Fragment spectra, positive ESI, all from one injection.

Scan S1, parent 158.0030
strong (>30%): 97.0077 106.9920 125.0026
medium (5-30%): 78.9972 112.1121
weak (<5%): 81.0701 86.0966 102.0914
No annotation. tR 322 s.

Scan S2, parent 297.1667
strong (>30%): 297.1671 [precursor]
medium (5-30%): 81.0700 [C6H9+] 95.0855 [C7H11+] 99.0805 [C6H11O+] 133.0648 [C9H9O+] 237.1464 [C12H22NaO3+ loss of C2H4O2] 279.2318
weak (<5%): 67.0546 [C5H7+] 85.1013 [C6H13+] 107.0856 [C8H11+] 109.1011 [C8H13+] 113.0961 [C7H13O+] 121.1012 [C9H13+] 232.9283
The ion is C14H26NaO5+. Another ion of the same compound would help confirm this. tR 325 s.

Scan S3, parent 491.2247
strong (>30%): 431.2044 [C22H32NaO7+ loss of C2H4O2] 491.2252 [precursor]
medium (5-30%): 81.0700 [C6H9+] 91.0543 [C7H7+] 95.0491 [C6H7O+] 95.0856 [C7H11+] 107.0857 [C8H11+] 117.0700 [C9H9+] 119.0856 [C9H11+] 131.0856 [C10H11+] 145.1013 [C11H13+] 171.1168 [C13H15+] 173.1327 [C13H17+] 371.1836
Ion C24H36NaO9+, likely [M+Na]+ of C24H36O9; structure open. tR 325 s.

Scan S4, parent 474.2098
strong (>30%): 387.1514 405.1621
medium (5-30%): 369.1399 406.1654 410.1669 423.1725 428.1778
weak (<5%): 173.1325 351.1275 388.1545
Unknown. tR 326 s.

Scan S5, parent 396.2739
strong (>30%): 85.0285 [C4H5O2+] 119.0856 [C9H11+] 175.1482 [C13H19+] 396.2766 [precursor]
medium (5-30%): 60.0812 [C3H10N+] 81.0701 [C6H9+] 93.0699 [C7H9+] 95.0855 [C7H11+] 133.1010 135.1168 [C10H15+] 149.1325 [C11H17+] 335.1840 336.1880 337.1993
Fragments are those of a acylcarnitine. Mass fits CAR 15:3;O, C22H37NO5, as [M+H]+. tR 329 s.

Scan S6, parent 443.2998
strong (>30%): 69.0702 [C5H9+] 81.0701 [C6H9+] 83.0857 [C6H11+] 95.0856 [C7H11+] 97.1013 [C7H13+] 109.1013 [C8H13+] 165.0911 [C10H13O2+]
medium (5-30%): 67.0546 [C5H7+] 85.0285 [C4H5O2+] 111.1170 [C8H15+] 121.1011 [C9H13+] 123.1169 [C9H15+] 147.1169 [C11H15+] 203.1791 [C15H23+]
Ion C24H43O7+, likely [M+H]+ of C24H42O7; structure open. tR 333 s.
Ranked candidates for C24H42O7 [M+H]+: 0.20 Ascorbyl stearate, CCCCCCCCCCCCCCCCCC(=O)OCC(O)C1OC(=O)C(O)=C1O; 0.80 other

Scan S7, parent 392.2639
strong (>30%): 67.0546 [C5H7+] 81.0701 [C6H9+] 85.0649 [C5H9O+] 95.0855 [C7H11+] 107.0855 [C8H11+] 109.1012 [C8H13+] 121.1012 [C9H13+] 149.0234 [C8H5O3+] 177.1638 [C13H21+]
medium (5-30%): 57.0704 [C4H9+] 85.0286 [C4H5O2+] 93.0699 [C7H9+] 135.1168 [C10H15+] 195.1743 [C13H23O+]
Ion C19H38NO7+, likely [M+NH4]+ of C19H34O7; structure open. tR 333 s.

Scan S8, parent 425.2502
strong (>30%): 365.2306 [C19H34NaO5+ loss of C2H4O2] 425.2523 [precursor]
medium (5-30%): 81.0701 [C6H9+] 83.0857 [C6H11+] 93.0700 [C7H9+] 95.0856 [C7H11+] 107.0855 [C8H11+] 109.1014 [C8H13+] 121.1011 [C9H13+] 135.1167 [C10H15+] 149.1327 [C11H17+] 165.0914 [C10H13O2+] 305.2081 [C17H30NaO3+] 357.2794
Ion C21H38NaO7+, likely [M+Na]+ of C21H38O7; structure open. tR 337 s.

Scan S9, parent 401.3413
strong (>30%): 81.0700 [C6H9+] 95.0855 [C7H11+] 109.1012 [C8H13+] 127.1118 [C8H15O+] 135.1168 [C10H15+] 161.1326 [C12H17+] 201.1637 [C15H21+] 215.1796 [C16H23+] 365.3205 [C27H41+ loss of 2 H2O] 383.3311 [C27H43O+ loss of H2O]
medium (5-30%): 107.0855 [C8H11+] 121.1012 [C9H13+] 147.1169 [C11H15+] 189.1638 [C14H21+]
Tentative: 24-oxocholesterol (LMST01010133) (C27H44O2, [M+H]+), CC(C)C(=O)CCC(C)C1CCC2C3CC=C4CC(O)CCC4(C)C3CCC12C, or a close isomer. tR 343 s.

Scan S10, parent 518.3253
strong (>30%): 104.1070 [C5H14NO+] 184.0734 [C5H15NO4P+]
medium (5-30%): 60.0812 [C3H10N+] 86.0965 [C5H12N+] 124.9998 [C2H6O4P+] 175.1482 [C13H19+] 518.3226 [precursor]
weak (<5%): 89.0598 95.0856 119.0856 185.0770 264.2683 500.3136
Level 3: LPC 18:3 | C26H48NO7P | [M+H]+. tR 344 s.

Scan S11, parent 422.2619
strong (>30%): 81.0700 [C6H9+] 95.0856 [C7H11+] 113.0961 [C7H13O+] 139.0503 [C6H7N2O2+] 155.0428 [C4H8N2NaO3+] 363.2155 [C19H32NaO5+ loss of CH5N3] 367.2996 405.2367 [C20H34N2NaO5+ loss of NH3] 422.2644 [precursor]
medium (5-30%): 109.1012 [C8H13+] 121.1012 [C9H13+] 333.2515 [C18H34N2NaO2+ loss of C2H3NO3] 341.2666 349.2898
Ion C20H37N3NaO5+, likely [M+Na]+ of C20H37N3O5; structure open. Likely class: Carboxylic acids and derivatives. tR 346 s.
Ranked candidates for C20H37N3O5 [M+Na]+: 0.12 CCCCCCCCCCCCCC(=O)NCC(=O)NC(CC(N)=O)C(=O)O; 0.88 other

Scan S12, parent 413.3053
strong (>30%): 95.0855 [C7H11+] 395.2948 [C27H39O2+ loss of H2O]
medium (5-30%): 81.0700 [C6H9+] 85.0285 [C4H5O2+] 93.0699 [C7H9+] 107.0855 [C8H11+] 109.1012 [C8H13+] 121.1012 [C9H13+] 135.1168 [C10H15+] 145.1012 [C11H13+] 159.1170 [C12H15+] 371.1631 372.1665 413.3080 [precursor]
Tentative composition C27H41O3+. tR 348 s.

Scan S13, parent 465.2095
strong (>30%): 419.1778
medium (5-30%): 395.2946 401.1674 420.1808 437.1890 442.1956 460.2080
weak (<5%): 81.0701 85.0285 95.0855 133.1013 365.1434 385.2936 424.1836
No confident match or formula. tR 349 s.

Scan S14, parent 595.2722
strong (>30%): 355.1883 [C20H28NaO4+] 415.2088 [C22H32NaO6+] 475.2295 [C24H36NaO8+] 535.2520 [C26H40NaO10+ loss of C2H4O2] 595.2716 [precursor]
medium (5-30%): 81.0700 [C6H9+] 89.0598 [C4H9O2+] 93.0699 [C7H9+] 95.0855 [C7H11+] 105.0700 [C8H9+] 119.0856 [C9H11+] 131.0856 [C10H11+] 145.1013 [C11H13+] 273.1849 [C18H25O2+]
Ion C28H44NaO12+, likely [M+Na]+ of C28H44O12; structure open. Another ion of the same compound would help confirm this. tR 350 s.

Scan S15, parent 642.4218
strong (>30%): 89.0597 151.0754 [C9H11O2+] 431.3522 [C28H47O3+]
medium (5-30%): 71.0858 [C5H11+] 87.0441 [C4H7O2+] 95.0855 [C7H11+] 133.0858 165.0910 [C10H13O2+] 177.0910 [C11H13O2+] 191.1066 [C12H15O2+] 203.1064 [C13H15O2+] 205.1223 [C13H17O2+] 413.3415 [C28H45O2+] 432.3547
Ion C34H60NO10+, likely [M+NH4]+ of C34H56O10; structure open. tR 355 s.

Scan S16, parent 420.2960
strong (>30%): 67.0546 [C5H7+] 81.0700 [C6H9+] 83.0857 [C6H11+] 93.0698 [C7H9+] 95.0855 [C7H11+] 107.0856 [C8H11+] 109.1012 [C8H13+] 121.1012 [C9H13+] 123.1169 [C9H15+] 135.1168 [C10H15+] 149.1325 [C11H17+] 205.1952 [C15H25+]
medium (5-30%): 162.0222 163.1483 [C12H19+]
Ion C21H42NO7+, likely [M+NH4]+ of C21H38O7; structure open. tR 362 s.

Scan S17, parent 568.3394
strong (>30%): 104.1070 [C5H14NO+] 184.0733 [C5H15NO4P+]
medium (5-30%): 60.0812 [C3H10N+] 86.0965 [C5H12N+] 124.9998 [C2H6O4P+] 568.3400 [precursor]
weak (<5%): 105.1102 185.0768 550.3286
Level 3: LPC 22:6 | C30H50NO7P | [M+H]+. Double-bond position and branching are not determined. tR 362 s.

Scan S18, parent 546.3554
strong (>30%): 104.1070 [C5H14NO+] 184.0734 [C5H15NO4P+]
medium (5-30%): 60.0812 [C3H10N+] 86.0965 [C5H12N+] 124.9998 [C2H6O4P+] 546.3554 [precursor]
weak (<5%): 89.0597 133.0859 185.0767 528.3448
lysophosphatidylcholine; LPC 20:3; C28H52NO7P; [M+H]+. tR 375 s.

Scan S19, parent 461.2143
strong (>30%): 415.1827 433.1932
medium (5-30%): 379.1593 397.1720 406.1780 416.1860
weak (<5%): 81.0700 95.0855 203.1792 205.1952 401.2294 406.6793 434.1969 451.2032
Unassigned. tR 378 s.

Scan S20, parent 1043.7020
strong (>30%): 104.1069 [C5H14NO+] 184.0732 [C5H15NO4P+]
medium (5-30%): 86.0964 [C5H12N+] 504.3446 [C26H51NO6P+] 522.3549
weak (<5%): 60.0812 [C3H10N+] 124.9997 [C2H6O4P+] 523.3584
The ion is C52H105N2O14P2+. Likely class: Glycerophospholipids. tR 385 s.

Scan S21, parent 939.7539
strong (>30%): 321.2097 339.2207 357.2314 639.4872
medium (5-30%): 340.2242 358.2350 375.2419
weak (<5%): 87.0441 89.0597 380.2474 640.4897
No confident match or formula. tR 412 s.

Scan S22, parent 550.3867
strong (>30%): 104.1069 [C5H14NO+] 184.0733 [C5H15NO4P+]
medium (5-30%): 60.0812 [C3H10N+] 86.0965 [C5H12N+] 124.9998 [C2H6O4P+] 550.3864 [precursor]
weak (<5%): 87.0441 89.0597 231.2107 232.2142 532.3755 [C28H55NO6P+ loss of H2O]
Level 3: LPC 20:1 | C28H56NO7P | [M+H]+. tR 422 s.

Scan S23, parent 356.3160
strong (>30%): 116.0706 [C5H10NO2+] 240.2686 [C16H34N+] 296.2941 [C19H38NO+ loss of C2H4O2] 356.3163 [precursor]
medium (5-30%): 69.0702 [C5H9+] 70.0654 [C4H8N+] 83.0856 [C6H11+] 97.1012 [C7H13+] 98.0600 [C5H8NO+] 99.0441 [C5H7O2+] 117.0546 [C5H9O3+] 338.3051 [C21H40NO2+ loss of H2O]
weak (<5%): 100.0757 [C5H10NO+] 278.2839 [C19H36N+ loss of C2H6O3]
Tentative composition C21H42NO3+. tR 445 s.

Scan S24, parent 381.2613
strong (>30%): 381.2622 [precursor]
medium (5-30%): 81.0700 [C6H9+] 95.0855 [C7H11+] 109.1013 [C8H13+] 116.0709 266.2847 321.2396 [C18H34NaO3+ loss of C2H4O2] 322.3106
weak (<5%): 67.0546 [C5H7+] 69.0702 [C5H9+] 83.0857 [C6H11+] 121.1011 [C9H13+] 123.1168 [C9H15+] 265.1768 [C14H26NaO3+]
Ion C20H38NaO5+, likely [M+Na]+ of C20H38O5; structure open. Likely class: Fatty Acyls. tR 452 s.

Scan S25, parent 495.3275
strong (>30%): 435.3101 495.3302 [precursor]
medium (5-30%): 81.0699 [C6H9+] 95.0855 [C7H11+] 184.0724 [C9H12O4+•] 319.2238 [C18H32NaO3+] 375.2873 [C22H40NaO3+] 379.2463 [C20H36NaO5+]
weak (<5%): 71.0494 [C4H7O+] 104.1071 109.1012 [C8H13+] 121.1015 [C9H13+] 322.3467 436.3149
Ion C26H48NaO7+, likely [M+Na]+ of C26H48O7; structure open. tR 465 s.

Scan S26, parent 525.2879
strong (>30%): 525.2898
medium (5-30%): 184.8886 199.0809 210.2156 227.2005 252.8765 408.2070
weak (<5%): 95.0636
No annotation. tR 547 s.

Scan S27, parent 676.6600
strong (>30%): 60.0448 [C2H6NO+] 280.2632 [C18H34NO+]
medium (5-30%): 57.0704 [C4H9+] 59.0496 [C3H7O+] 71.0858 [C5H11+] 81.0700 [C6H9+] 95.0853 [C7H11+] 262.2532 [C18H32N+] 263.2363 [C18H31O+] 298.2735 [C18H36NO2+] 308.2943 [C20H38NO+]
weak (<5%): 83.0857 [C6H11+] 97.1013 117.0909 [C6H13O2+]
The ion is C44H86NO3+. tR 558 s.

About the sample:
Species: Homo sapiens
Mass spectrometer: Q Exactive
Study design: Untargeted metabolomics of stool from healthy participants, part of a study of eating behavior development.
This injection: material: stool; extract: ethanol-water (9:1); clinical group: healthy; method: C18 RP-UHPLC, Q Exactive, positive mode
Title: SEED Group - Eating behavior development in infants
